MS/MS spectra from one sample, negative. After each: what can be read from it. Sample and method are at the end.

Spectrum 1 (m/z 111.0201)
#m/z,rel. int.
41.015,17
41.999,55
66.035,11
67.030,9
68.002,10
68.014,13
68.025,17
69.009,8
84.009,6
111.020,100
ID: The ion is C4H3N2O2-. Estimated probability 1.00. Elutes at 9.1 min. Collision energy 30.
Annotated peaks: m/z 41.999 CNO- (C3H3NO lost); m/z 67.030 C3H3N2- (CO2 lost); m/z 68.002 C2N2O-•; m/z 68.014 C3H2NO- (HNCO lost); m/z 69.009 C2HN2O- (C2H2O lost); m/z 84.009 C3H2NO2- (HCN lost); m/z 111.020 C4H3N2O2- precursor

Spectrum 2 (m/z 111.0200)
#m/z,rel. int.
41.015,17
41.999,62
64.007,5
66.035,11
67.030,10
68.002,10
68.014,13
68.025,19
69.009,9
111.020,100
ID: The ion is C4H3N2O2-. Estimated probability 1.00. Elutes at 9.0 min. Collision energy 30.
Annotated peaks: m/z 41.999 CNO- (C3H3NO lost); m/z 67.030 C3H3N2- (CO2 lost); m/z 68.002 C2N2O-•; m/z 68.014 C3H2NO- (HNCO lost); m/z 69.009 C2HN2O- (C2H2O lost); m/z 111.020 C4H3N2O2- precursor

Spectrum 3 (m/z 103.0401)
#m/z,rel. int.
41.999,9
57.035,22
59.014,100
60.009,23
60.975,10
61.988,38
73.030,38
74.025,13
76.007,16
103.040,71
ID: The ion is C4H7O3-. Estimated probability 1.00. Elutes at 9.0 min. Collision energy 30.
Annotated peaks: m/z 57.035 C3H5O- (CH2O2 lost); m/z 59.014 C2H3O2- (C2H4O lost); m/z 73.030 C3H5O2- (CH2O lost); m/z 103.040 C4H7O3- precursor

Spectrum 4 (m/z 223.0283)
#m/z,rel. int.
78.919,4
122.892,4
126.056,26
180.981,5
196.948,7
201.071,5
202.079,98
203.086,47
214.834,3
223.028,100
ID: No annotation. Elutes at 8.9 min. Collision energy 30.

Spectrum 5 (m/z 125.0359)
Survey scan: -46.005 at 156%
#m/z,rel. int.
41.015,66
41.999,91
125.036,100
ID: The ion is C5H5N2O2-. Estimated probability 0.98. Elutes at 8.9 min. Collision energy 30.
Annotated peaks: m/z 41.999 CNO- (C4H5NO lost); m/z 125.036 C5H5N2O2- precursor

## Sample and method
MS platform: Thermo Orbitrap Exploris 120
Run type: pooled QC
This injection: material: Tumor cells; chromatography: HILIC; ACQUITY UPLC BEH Amide (150 x 2.1 mm, 1.7 μm)
Title: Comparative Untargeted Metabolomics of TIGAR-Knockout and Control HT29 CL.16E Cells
